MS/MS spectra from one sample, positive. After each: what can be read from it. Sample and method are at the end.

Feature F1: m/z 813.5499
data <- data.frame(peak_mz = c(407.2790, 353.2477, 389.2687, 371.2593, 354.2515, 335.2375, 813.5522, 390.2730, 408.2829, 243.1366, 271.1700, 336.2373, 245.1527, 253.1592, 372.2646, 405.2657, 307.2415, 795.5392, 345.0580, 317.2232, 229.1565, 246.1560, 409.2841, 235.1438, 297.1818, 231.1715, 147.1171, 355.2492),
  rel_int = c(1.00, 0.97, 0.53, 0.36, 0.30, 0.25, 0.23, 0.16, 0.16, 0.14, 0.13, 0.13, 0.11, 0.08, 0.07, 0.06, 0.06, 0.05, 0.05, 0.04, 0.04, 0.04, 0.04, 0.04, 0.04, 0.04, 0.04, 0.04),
  ion = c("C24H39O5+", "C24H33O2+", "C24H37O4+", "C24H35O3+", NA, "C24H31O+", "precursor", NA, NA, NA, "C18H23O2+", NA, "C16H21O2+", "C18H21O+", NA, NA, "C23H31+", "C48H75O9+", NA, NA, NA, NA, NA, NA, NA, NA, NA, NA))
Call: Ion formula C48H77O10+; adduct and structure open. Elutes at 4.9 min.

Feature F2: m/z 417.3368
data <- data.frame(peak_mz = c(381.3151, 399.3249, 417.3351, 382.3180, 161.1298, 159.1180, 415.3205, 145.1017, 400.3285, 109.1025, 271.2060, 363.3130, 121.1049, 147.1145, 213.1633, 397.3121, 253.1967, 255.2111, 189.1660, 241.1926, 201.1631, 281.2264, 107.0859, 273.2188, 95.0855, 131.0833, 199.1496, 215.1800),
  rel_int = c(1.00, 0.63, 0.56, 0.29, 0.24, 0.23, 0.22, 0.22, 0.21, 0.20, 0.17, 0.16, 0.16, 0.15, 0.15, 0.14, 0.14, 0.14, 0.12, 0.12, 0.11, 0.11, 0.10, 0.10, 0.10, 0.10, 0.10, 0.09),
  ion = c("C27H41O+", "C27H43O2+", "precursor", NA, NA, NA, NA, "C11H13+", NA, NA, "C19H27O+", NA, NA, NA, "C16H21+", NA, NA, "C19H27+", NA, NA, "C15H21+", NA, "C8H11+", NA, "C7H11+", NA, NA, "C16H23+"))
Call: Ion formula C27H45O3+; adduct and structure open. Elutes at 5.3 min.
Candidates, with the chance of each: Calcitriol, C=C1C(=CC=C2CCCC3(C)C2CCC3C(C)CCCC(C)(C)O)CC(O)CC1O as [M+H]+: 0.27 | Secalciferol, C=C1CCC(O)CC1=CC=C1CCCC2(C)C1CCC2C(C)CCC(O)C(C)(C)O as [M+H]+: 0.16 | 1alpha,25-Dihydroxy-previtamin D3, CC1=C(C=CC2=CCCC3(C)C2CCC3C(C)CCCC(C)(C)O)CC(O)CC1O as [M+H]+: 0.06 | 5beta-Bufol, CC(CCCC(C)(O)CO)C1CCC2C3C(O)CC4CC(O)CCC4(C)C3CC(O)C12C as [M+H-2H2O]+: 0.04 | none of these: 0.47

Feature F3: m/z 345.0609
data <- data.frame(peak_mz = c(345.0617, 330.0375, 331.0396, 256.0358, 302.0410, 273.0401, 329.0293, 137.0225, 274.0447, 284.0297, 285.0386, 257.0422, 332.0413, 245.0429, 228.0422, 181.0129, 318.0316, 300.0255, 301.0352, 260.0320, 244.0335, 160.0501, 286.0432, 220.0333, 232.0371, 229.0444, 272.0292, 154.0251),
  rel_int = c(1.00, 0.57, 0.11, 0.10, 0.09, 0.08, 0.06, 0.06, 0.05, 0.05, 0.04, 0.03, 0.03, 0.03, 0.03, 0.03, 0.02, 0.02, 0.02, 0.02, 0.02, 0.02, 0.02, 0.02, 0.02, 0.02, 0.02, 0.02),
  ion = c("precursor", "C16H10O8+•", NA, "C14H8O5+•", "C15H10O7+•", "C14H9O6+", "C16H9O8+", "C7H5O3+", NA, NA, "C15H9O6+", NA, NA, NA, NA, "C8H5O5+", NA, NA, NA, NA, NA, NA, NA, NA, NA, NA, NA, NA))
Call: C17H13O8+; most likely C17H12O8 as [M+H]+. No structure assigned. Elutes at 4.9 min.
Candidates for C17H12O8 [M+H]+, with the chance of each: 5,3',4'-Trihydroxy-3-methoxy-6,7-methylenedioxyflavone, COc1c(-c2ccc(O)c(O)c2)oc2cc3c(c(O)c2c1=O)OCO3: 0.48 | Wharangin, COc1c(-c2ccc(O)c(O)c2)oc2c3c(cc(O)c2c1=O)OCO3: 0.06 | none of these: 0.46

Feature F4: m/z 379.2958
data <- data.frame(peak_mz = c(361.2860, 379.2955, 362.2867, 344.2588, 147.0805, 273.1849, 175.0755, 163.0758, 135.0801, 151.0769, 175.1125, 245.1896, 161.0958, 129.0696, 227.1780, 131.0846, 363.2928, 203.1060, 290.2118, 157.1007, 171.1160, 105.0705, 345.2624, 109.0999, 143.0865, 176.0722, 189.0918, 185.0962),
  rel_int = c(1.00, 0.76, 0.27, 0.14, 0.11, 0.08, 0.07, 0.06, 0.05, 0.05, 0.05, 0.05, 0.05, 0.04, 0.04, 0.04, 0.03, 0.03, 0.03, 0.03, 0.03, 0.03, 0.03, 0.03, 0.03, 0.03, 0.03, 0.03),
  ion = c("C22H37N2O2+", "precursor", NA, "C22H34NO2+", "C10H11O+", NA, "C11H11O2+", "C10H11O2+", "C9H11O+", NA, "C12H15O+", "C17H25O+", "C11H13O+", "C10H9+", NA, NA, NA, NA, NA, NA, NA, NA, NA, NA, NA, NA, NA, NA))
Call: Tentative composition C22H39N2O3+. Elutes at 4.9 min.

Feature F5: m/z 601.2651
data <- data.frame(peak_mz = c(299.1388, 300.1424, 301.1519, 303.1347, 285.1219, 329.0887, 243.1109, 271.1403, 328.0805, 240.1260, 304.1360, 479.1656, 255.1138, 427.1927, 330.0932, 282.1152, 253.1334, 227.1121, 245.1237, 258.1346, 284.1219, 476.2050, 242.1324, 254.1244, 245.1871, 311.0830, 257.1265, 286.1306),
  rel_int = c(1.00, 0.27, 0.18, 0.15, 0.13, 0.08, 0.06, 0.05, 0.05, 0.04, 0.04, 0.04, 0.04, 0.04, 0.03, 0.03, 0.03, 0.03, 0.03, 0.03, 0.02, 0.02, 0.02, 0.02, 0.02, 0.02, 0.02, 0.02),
  ion = c("C17H19N2O3+", NA, "C14H23NO6+•", "C16H19N2O4+", NA, "C15H13N4O5+", NA, "C11H19N4O4+", "C17H14NO6+", NA, NA, NA, NA, NA, NA, NA, NA, NA, NA, NA, NA, NA, NA, NA, NA, NA, NA, NA))
Call: C33H37N4O7+; most likely C33H36N4O7 as [M+H]+. No structure assigned. Elutes at 5.1 min.

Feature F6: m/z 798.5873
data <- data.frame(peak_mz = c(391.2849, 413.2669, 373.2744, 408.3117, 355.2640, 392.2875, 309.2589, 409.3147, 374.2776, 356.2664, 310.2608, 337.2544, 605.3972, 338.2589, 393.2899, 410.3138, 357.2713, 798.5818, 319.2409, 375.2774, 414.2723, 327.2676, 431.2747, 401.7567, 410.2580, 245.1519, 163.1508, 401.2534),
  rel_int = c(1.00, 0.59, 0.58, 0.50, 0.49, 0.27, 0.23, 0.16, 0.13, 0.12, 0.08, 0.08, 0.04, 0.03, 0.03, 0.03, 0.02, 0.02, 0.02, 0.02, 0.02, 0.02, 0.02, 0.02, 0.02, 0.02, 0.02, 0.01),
  ion = c("C24H39O4+", "C26H37O4+", "C24H37O3+", "C24H42NO4+", "C24H35O2+", NA, NA, NA, NA, NA, NA, NA, NA, NA, NA, NA, NA, "precursor", NA, NA, NA, NA, NA, NA, NA, NA, NA, NA))
Call: Ion formula C48H80NO8+; adduct and structure open. Another ion of the same compound would help confirm this. Elutes at 5.6 min.

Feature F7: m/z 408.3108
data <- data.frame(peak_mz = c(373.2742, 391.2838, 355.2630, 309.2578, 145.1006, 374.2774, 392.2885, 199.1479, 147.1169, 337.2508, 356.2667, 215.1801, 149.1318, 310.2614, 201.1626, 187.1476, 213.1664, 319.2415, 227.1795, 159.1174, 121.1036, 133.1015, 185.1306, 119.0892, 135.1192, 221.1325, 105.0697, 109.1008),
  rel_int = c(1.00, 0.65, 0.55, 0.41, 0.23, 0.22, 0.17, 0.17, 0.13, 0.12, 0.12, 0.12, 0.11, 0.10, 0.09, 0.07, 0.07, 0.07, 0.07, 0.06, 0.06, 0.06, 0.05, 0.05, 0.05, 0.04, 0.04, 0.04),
  ion = c("C24H37O3+", "C24H39O4+", "C24H35O2+", "C23H33+", "C11H13+", NA, NA, "C15H19+", "C11H15+", NA, NA, "C16H23+", "C11H17+", NA, "C15H21+", "C14H19+", NA, NA, NA, "C12H15+", NA, "C10H13+", NA, NA, NA, NA, "C8H9+", "C8H13+"))
Call: C24H38O4, [M+NH4]+: 12-Ketolithocholic acid or an isomer (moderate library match). CC(CCC(=O)O)C1CCC2C3CCC4CC(O)CCC4(C)C3CC(=O)C12C Possibly an in-source product of F6. Elutes at 5.6 min.

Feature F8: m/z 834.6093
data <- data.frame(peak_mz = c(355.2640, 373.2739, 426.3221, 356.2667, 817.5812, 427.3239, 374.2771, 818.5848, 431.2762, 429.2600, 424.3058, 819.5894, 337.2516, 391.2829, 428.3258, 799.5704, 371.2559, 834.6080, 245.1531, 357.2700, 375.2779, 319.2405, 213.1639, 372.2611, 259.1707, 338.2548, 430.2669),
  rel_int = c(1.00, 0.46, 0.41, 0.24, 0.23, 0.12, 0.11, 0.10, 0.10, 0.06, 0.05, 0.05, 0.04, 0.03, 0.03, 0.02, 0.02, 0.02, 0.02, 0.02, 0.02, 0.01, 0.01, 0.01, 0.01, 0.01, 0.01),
  ion = c("C24H35O2+", "C24H37O3+", "C24H44NO5+", NA, "C48H81O10+", NA, NA, NA, NA, NA, "C24H42NO5+", NA, "C24H33O+", NA, NA, NA, NA, "precursor", NA, NA, NA, NA, NA, NA, NA, NA, NA))
Call: Ion formula C48H84NO10+; adduct and structure open. Elutes at 5.2 min.

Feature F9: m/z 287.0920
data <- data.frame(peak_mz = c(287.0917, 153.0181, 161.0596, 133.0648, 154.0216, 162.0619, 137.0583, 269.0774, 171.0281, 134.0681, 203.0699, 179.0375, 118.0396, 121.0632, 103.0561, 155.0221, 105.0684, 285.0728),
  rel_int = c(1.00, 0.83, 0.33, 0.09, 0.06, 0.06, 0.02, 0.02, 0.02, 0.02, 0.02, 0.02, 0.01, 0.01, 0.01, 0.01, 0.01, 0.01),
  ion = c("precursor", "C7H5O4+", "C10H9O2+", "C9H9O+", NA, NA, NA, NA, NA, NA, NA, NA, NA, NA, NA, NA, NA, NA))
Call: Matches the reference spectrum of isosakuranetin. Formula C16H14O5, ion [M+H]+, structure COc1ccc(C2CC(=O)c3c(O)cc(O)cc3O2)cc1. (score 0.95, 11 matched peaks). Elutes at 5.3 min.

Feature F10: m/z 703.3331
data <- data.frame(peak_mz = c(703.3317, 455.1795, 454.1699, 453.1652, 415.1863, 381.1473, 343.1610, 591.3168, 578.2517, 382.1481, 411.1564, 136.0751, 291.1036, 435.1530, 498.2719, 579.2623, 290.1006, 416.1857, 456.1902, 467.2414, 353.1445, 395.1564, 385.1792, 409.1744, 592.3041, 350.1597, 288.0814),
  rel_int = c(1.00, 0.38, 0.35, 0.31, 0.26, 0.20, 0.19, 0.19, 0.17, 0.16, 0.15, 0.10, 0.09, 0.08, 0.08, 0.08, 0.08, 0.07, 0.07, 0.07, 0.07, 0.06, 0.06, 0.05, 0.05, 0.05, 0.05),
  ion = c("precursor", NA, "C23H22F2N5O3+", NA, NA, NA, NA, NA, "C35H31F3N5+", NA, NA, "C8H10NO+", "C17H12FN4+", "C23H18F3N6+", NA, NA, "C13H15F3NO3+", "C27H22N5+", NA, "C27H30F3N4+", NA, NA, NA, NA, NA, NA, NA))
Call: Level 4: C37H41F3N8O3 | [M+H]+. Elutes at 4.9 min.

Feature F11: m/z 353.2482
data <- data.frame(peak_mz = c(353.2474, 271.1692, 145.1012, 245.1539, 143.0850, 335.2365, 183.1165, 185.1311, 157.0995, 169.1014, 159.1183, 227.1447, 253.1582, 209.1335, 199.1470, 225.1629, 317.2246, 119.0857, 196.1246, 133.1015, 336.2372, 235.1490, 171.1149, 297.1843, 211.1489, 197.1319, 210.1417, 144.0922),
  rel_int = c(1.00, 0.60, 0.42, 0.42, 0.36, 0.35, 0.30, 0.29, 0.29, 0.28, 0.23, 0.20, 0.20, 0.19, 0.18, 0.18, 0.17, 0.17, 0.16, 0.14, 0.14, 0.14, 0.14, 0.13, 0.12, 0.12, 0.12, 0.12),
  ion = c("precursor", "C18H23O2+", "C11H13+", "C16H21O2+", "C11H11+", "C24H31O+", "C14H15+", NA, NA, "C13H13+", NA, NA, "C18H21O+", NA, "C15H19+", "C17H21+", NA, "C9H11+", "C15H16+•", "C10H13+", NA, NA, NA, "C20H25O2+", NA, "C15H17+", NA, NA))
Call: Ion formula C24H33O2+; adduct and structure open. May be an in-source fragment. Elutes at 4.9 min.

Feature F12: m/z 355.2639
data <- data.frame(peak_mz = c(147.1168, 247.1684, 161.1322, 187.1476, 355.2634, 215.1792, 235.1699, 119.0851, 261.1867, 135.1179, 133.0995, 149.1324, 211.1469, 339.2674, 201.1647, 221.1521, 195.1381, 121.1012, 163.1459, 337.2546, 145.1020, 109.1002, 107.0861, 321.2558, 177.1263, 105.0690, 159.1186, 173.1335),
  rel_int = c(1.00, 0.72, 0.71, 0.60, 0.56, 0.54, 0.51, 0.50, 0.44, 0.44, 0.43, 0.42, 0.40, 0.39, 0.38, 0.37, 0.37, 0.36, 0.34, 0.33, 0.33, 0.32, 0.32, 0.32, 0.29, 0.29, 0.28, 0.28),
  ion = c("C11H15+", "C16H23O2+", "C12H17+", "C14H19+", "precursor", "C16H23+", "C15H23O2+", "C9H11+", NA, NA, NA, "C11H17+", "C16H19+", NA, NA, NA, "C12H19O2+", "C9H13+", NA, NA, "C11H13+", "C8H13+", "C8H11+", NA, "C12H17O+", "C8H9+", NA, NA))
Call: Ion formula C24H35O2+; adduct and structure open. May be an in-source fragment. Elutes at 5.6 min.

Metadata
Sample origin: Homo sapiens
Acquired on: maXis
Study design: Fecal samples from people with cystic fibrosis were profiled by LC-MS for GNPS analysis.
Material: feces
Clinical group: cystic fibrosis
Dataset: CF Fecal study
Accession: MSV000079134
